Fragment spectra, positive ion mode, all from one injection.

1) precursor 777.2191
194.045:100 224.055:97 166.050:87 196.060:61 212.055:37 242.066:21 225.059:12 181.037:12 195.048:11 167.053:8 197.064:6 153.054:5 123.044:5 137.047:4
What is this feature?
No annotation. RT = 123 s

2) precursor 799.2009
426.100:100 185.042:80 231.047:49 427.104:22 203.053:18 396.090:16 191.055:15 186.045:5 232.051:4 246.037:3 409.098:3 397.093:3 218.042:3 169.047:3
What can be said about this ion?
Not annotated. RT = 125 s

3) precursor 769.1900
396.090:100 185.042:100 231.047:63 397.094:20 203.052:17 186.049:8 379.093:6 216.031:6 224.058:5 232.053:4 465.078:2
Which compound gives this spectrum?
The ion is C30H38N2NaO20+. RT = 125 s.
Annotated peaks: 185.042 C6H10NaO5+; 216.031 C11H6NO4+

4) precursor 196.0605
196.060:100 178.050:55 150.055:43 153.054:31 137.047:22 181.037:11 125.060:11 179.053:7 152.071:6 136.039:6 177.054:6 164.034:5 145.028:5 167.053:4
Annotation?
The ion is C9H10NO4+. RT = 127 s.
Annotated peaks: 125.060 C7H9O2+; 136.039 C7H6NO2+; 137.047 C7H7NO2+•; 150.055 C8H8NO2+; 152.071 C8H10NO2+; 153.054 C8H9O3+; 164.034 C8H6NO3+; 178.050 C9H8NO3+; 181.037 C8H7NO4+•; 196.060 C9H10NO4+ precursor

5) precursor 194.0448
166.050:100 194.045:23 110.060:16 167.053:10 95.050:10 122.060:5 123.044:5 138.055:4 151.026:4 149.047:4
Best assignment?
The ion is C9H8NO4+. RT = 133 s.
Annotated peaks: 95.050 C6H7O+; 110.060 C6H8NO+; 122.060 C7H8NO+; 123.044 C7H7O2+; 138.055 C7H8NO2+; 166.050 C8H8NO3+; 194.045 C9H8NO4+ precursor

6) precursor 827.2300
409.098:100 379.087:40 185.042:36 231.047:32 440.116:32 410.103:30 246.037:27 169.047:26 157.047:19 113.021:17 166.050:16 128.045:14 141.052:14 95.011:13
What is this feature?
Unknown. RT = 139 s

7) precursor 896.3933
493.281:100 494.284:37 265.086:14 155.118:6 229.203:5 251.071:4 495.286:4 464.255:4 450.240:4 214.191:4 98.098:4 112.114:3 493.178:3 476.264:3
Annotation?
No confident match or formula. RT = 132 s

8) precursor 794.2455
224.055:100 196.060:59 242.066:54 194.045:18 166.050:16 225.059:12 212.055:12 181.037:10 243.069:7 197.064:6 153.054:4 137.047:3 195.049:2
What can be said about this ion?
Not annotated. RT = 124 s

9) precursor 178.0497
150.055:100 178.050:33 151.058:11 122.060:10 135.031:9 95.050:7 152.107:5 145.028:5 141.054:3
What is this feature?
The ion is C9H8NO3+. RT = 128 s.
Annotated peaks: 95.050 C6H7O+; 122.060 C7H8NO+; 150.055 C8H8NO2+; 178.050 C9H8NO3+ precursor

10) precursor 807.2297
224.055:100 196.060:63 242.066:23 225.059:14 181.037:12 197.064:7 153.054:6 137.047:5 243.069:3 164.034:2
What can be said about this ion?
The ion is C32H43N2O22+. Class: Organooxygen compounds. RT = 126 s.
Ranked candidates for C16H21NO11 [2M+H]+: COc1ccc2c(c1OC)OC(OC1OC(CO)C(O)C(O)C1O)C(=O)N2O, p=0.30; other, p=0.70
Annotated peaks: 153.054 C8H9O3+; 181.037 C8H7NO4+•; 196.060 C9H10NO4+; 224.055 C10H10NO5+; 242.066 C10H12NO6+

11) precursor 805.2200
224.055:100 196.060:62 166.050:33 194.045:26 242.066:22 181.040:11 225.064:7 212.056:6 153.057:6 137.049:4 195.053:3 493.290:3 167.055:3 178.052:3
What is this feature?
No confident match or formula. RT = 132 s

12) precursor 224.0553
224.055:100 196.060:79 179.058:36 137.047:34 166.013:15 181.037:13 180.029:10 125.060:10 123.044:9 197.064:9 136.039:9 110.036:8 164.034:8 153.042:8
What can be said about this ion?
The ion is C10H10NO5+. RT = 126 s.
Annotated peaks: 110.036 C6H6O2+•; 123.044 C7H7O2+; 125.060 C7H9O2+; 136.039 C7H6NO2+; 137.047 C7H7NO2+•; 164.034 C8H6NO3+; 166.013 C7H4NO4+; 179.058 C9H9NO3+•; 180.029 C8H6NO4+; 181.037 C8H7NO4+•; 196.060 C9H10NO4+; 224.055 C10H10NO5+ precursor

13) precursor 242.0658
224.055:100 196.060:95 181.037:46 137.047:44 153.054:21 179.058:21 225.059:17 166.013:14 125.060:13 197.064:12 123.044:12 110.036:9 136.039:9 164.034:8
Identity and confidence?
The ion is C10H12NO6+. RT = 127 s.
Annotated peaks: 123.044 C7H7O2+; 125.060 C7H9O2+; 136.039 C7H6NO2+; 137.047 C7H7NO2+•; 153.054 C8H9O3+; 164.034 C8H6NO3+; 166.013 C7H4NO4+; 179.058 C9H9NO3+•; 181.037 C8H7NO4+•; 196.060 C9H10NO4+; 224.055 C10H10NO5+

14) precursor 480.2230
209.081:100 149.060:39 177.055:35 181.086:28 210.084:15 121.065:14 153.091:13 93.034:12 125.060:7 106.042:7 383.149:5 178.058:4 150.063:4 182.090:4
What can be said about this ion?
Ion C24H34NO9+, likely [M+NH4]+ of C24H30O9; structure open. RT = 132 s.
Annotated peaks: 93.034 C6H5O+; 121.065 C8H9O+; 125.060 C7H9O2+; 149.060 C9H9O2+; 153.091 C9H13O2+; 177.055 C10H9O3+; 181.086 C10H13O3+; 209.081 C11H13O4+; 383.149 C22H23O6+

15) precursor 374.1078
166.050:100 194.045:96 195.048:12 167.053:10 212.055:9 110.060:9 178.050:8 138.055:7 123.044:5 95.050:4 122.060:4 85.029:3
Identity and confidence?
C15H19NO10, [M+H]+: DIMBOA + O-Hex or an isomer (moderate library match). COc1ccc2c(c1)OC(OC1OC(CO)C(O)C(O)C1O)C(=O)N2O. Compound class: Organic oxygen compounds / Organooxygen compounds. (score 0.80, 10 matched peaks). RT = 132 s.
Annotated peaks: 85.029 C4H5O2+; 95.050 C6H7O+; 110.060 C6H8NO+; 122.060 C7H8NO+; 138.055 C7H8NO2+; 166.050 C8H8NO3+; 178.050 C9H8NO3+; 194.045 C9H8NO4+; 212.055 C9H10NO5+

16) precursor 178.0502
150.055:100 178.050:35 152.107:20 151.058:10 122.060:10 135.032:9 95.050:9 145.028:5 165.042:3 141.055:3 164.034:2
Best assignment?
The ion is C9H8NO3+. RT = 134 s.
Annotated peaks: 95.050 C6H7O+; 122.060 C7H8NO+; 150.055 C8H8NO2+; 178.050 C9H8NO3+ precursor

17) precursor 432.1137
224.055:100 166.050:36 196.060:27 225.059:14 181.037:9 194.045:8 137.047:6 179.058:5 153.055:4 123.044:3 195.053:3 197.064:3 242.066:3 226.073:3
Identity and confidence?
The ion is C17H22NO12+. Class: Organooxygen compounds. RT = 141 s.
Annotated peaks: 166.050 C8H8NO3+; 194.045 C9H8NO4+; 196.060 C9H10NO4+; 224.055 C10H10NO5+

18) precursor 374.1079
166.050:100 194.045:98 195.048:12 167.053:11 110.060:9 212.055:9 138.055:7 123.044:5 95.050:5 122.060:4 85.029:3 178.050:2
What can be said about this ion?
Level 3: C15H19NO10 | [M+H]+ | DIMBOA + O-Hex or isomer | COc1ccc2c(c1)OC(OC1OC(CO)C(O)C(O)C1O)C(=O)N2O. (Organooxygen compounds). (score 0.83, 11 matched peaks). RT = 126 s.
Annotated peaks: 85.029 C4H5O2+; 95.050 C6H7O+; 110.060 C6H8NO+; 122.060 C7H8NO+; 138.055 C7H8NO2+; 166.050 C8H8NO3+; 178.050 C9H8NO3+; 194.045 C9H8NO4+; 212.055 C9H10NO5+

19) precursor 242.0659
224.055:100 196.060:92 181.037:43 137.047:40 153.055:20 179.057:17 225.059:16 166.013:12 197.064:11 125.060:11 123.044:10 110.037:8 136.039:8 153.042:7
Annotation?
The ion is C10H12NO6+. RT = 133 s.
Annotated peaks: 123.044 C7H7O2+; 125.060 C7H9O2+; 136.039 C7H6NO2+; 137.047 C7H7NO2+•; 153.055 C8H9O3+; 166.013 C7H4NO4+; 179.057 C9H9NO3+•; 181.037 C8H7NO4+•; 196.060 C9H10NO4+; 224.055 C10H10NO5+

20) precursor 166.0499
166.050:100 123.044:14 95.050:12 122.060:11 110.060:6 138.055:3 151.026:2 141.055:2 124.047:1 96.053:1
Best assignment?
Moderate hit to Coixol, COc1ccc2[nH]c(=O)oc2c1; C8H7NO3 as [M+H]+. The formula is firmer than the structure. Compound class: Benzoxazoles. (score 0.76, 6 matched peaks) Co-elutes with scan 15, which gives this ion as a fragment: possibly formed in the source. RT = 136 s.
Annotated peaks: 95.050 C6H7O+; 110.060 C6H8NO+; 122.060 C7H8NO+; 123.044 C7H7O2+; 138.055 C7H8NO2+; 151.026 C7H5NO3+•; 166.050 C8H8NO3+ precursor

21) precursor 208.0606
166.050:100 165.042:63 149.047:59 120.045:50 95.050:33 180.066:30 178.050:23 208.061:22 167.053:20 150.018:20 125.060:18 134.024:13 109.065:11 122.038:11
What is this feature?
Tentative composition C10H10NO4+. RT = 136 s.
Annotated peaks: 95.050 C6H7O+; 109.065 C7H9O+; 120.045 C7H6NO+; 125.060 C7H9O2+; 134.024 C7H4NO2+; 149.047 C8H7NO2+•; 150.018 C7H4NO3+; 165.042 C8H7NO3+•; 166.050 C8H8NO3+; 178.050 C9H8NO3+; 180.066 C9H10NO3+; 208.061 C10H10NO4+ precursor

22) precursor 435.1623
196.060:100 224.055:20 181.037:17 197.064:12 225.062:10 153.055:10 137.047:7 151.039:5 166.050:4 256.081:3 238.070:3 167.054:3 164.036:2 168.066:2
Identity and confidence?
Ion C17H27N2O11+, likely [M+NH4]+ of C17H23NO11; structure open. RT = 133 s.
Ranked candidates for C17H23NO11 [M+NH4]+: HDM2BOA-glucoside, COc1ccc2c(c1OC)OC(OC1OC(CO)C(O)C(O)C1O)C(=O)N2OC, p=0.48; other, p=0.52
Annotated peaks: 151.039 C8H7O3+; 153.055 C8H9O3+; 181.037 C8H7NO4+•; 196.060 C9H10NO4+; 224.055 C10H10NO5+; 225.062 C7H13O8+

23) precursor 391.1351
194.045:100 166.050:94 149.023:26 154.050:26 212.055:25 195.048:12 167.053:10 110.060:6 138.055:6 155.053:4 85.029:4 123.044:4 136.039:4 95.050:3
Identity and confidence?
[M+NH4]+ of C15H19NO10: DIMBOA + O-Hex, COc1ccc2c(c1)OC(OC1OC(CO)C(O)C(O)C1O)C(=O)N2O, or an isomer much like it. Class: Organooxygen compounds. RT = 124 s.
Ranked candidates for C15H19NO10 [M+NH4]+: DIMBOA + O-Hex, COc1ccc2c(c1)OC(OC1OC(CO)C(O)C(O)C1O)C(=O)N2O, p=0.90; other, p=0.10
Annotated peaks: 85.029 C4H5O2+; 110.060 C6H8NO+; 138.055 C7H8NO2+; 149.023 C8H5O3+; 154.050 C7H8NO3+; 166.050 C8H8NO3+; 194.045 C9H8NO4+; 212.055 C9H10NO5+

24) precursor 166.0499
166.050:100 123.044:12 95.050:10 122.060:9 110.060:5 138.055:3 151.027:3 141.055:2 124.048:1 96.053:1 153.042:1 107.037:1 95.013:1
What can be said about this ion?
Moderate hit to Coixol, COc1ccc2[nH]c(=O)oc2c1; C8H7NO3 as [M+H]+. The formula is firmer than the structure. Belongs to Organoheterocyclic compounds > Benzoxazoles. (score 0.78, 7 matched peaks) Co-elutes with scan 18, which gives this ion as a fragment: possibly formed in the source. RT = 125 s.
Annotated peaks: 95.050 C6H7O+; 110.060 C6H8NO+; 122.060 C7H8NO+; 123.044 C7H7O2+; 138.055 C7H8NO2+; 151.027 C7H5NO3+•; 166.050 C8H8NO3+ precursor

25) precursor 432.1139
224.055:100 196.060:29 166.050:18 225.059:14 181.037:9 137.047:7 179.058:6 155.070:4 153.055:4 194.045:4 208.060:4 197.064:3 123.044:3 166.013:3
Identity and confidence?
The ion is C17H22NO12+. Class: Organooxygen compounds. RT = 132 s.
Annotated peaks: 166.050 C8H8NO3+; 196.060 C9H10NO4+; 224.055 C10H10NO5+

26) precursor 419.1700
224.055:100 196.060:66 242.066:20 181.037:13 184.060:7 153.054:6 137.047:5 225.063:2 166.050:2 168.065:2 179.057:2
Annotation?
No confident match or formula. RT = 123 s

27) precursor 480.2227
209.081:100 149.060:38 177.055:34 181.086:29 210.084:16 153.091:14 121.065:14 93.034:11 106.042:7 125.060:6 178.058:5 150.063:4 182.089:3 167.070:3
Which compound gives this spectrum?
Ion C24H34NO9+, likely [M+NH4]+ of C24H30O9; structure open. RT = 138 s.
Annotated peaks: 93.034 C6H5O+; 121.065 C8H9O+; 125.060 C7H9O2+; 149.060 C9H9O2+; 153.091 C9H13O2+; 177.055 C10H9O3+; 181.086 C10H13O3+; 209.081 C11H13O4+

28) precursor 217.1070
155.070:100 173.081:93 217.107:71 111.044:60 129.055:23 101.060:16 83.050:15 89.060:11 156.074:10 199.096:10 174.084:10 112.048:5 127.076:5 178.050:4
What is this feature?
The ion is C10H17O5+. RT = 142 s.
Annotated peaks: 83.050 C5H7O+; 89.060 C4H9O2+; 101.060 C5H9O2+; 111.044 C6H7O2+; 127.076 C7H11O2+; 129.055 C6H9O3+; 155.070 C8H11O3+; 173.081 C8H13O4+; 199.096 C10H15O4+; 217.107 C10H17O5+ precursor

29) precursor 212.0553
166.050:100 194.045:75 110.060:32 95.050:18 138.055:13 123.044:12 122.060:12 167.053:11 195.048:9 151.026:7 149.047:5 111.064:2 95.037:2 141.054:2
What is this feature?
The ion is C9H10NO5+. Class: Benzoxazines. RT = 124 s.
Annotated peaks: 95.050 C6H7O+; 110.060 C6H8NO+; 122.060 C7H8NO+; 123.044 C7H7O2+; 138.055 C7H8NO2+; 166.050 C8H8NO3+; 194.045 C9H8NO4+

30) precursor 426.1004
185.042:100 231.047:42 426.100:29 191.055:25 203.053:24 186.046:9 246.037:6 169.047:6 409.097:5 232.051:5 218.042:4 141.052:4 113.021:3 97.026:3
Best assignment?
Ion C16H21NNaO11+, likely [M+Na]+ of C16H21NO11; structure open. Class: Organooxygen compounds. RT = 123 s.
Ranked candidates for C16H21NO11 [M+Na]+: COc1ccc2c(c1OC)OC(OC1OC(CO)C(O)C(O)C1O)C(=O)N2O, p=0.46; COc1ccc2c(c1)OC(O)(C1(O)C(O)OC(CO)C(O)C1O)C(=O)N2OC, p=0.05; COc1cc2c(cc1OC)N(O)C(=O)C(OC1OC(CO)C(O)C(O)C1O)O2 (in silico), p=0.04; COc1c(CO)ccc2c1OC(OC1OC(CO)C(O)C(O)C1O)C(=O)N2O, p=0.04; other, p=0.41
Annotated peaks: 141.052 C5H10NaO3+; 169.047 C6H10NaO4+; 185.042 C6H10NaO5+; 191.055 C7H11O6+; 203.053 C6H12NaO6+; 218.042 C9H9NNaO4+; 231.047 C7H12NaO7+; 246.037 C10H9NNaO5+; 426.100 C16H21NNaO11+ precursor

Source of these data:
Species: Zea mays
MS platform: Q-Exactive
Run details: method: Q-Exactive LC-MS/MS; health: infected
Data set: 3D-Maize I
Tags: Maize, Metabolomics, LC-MS/MS
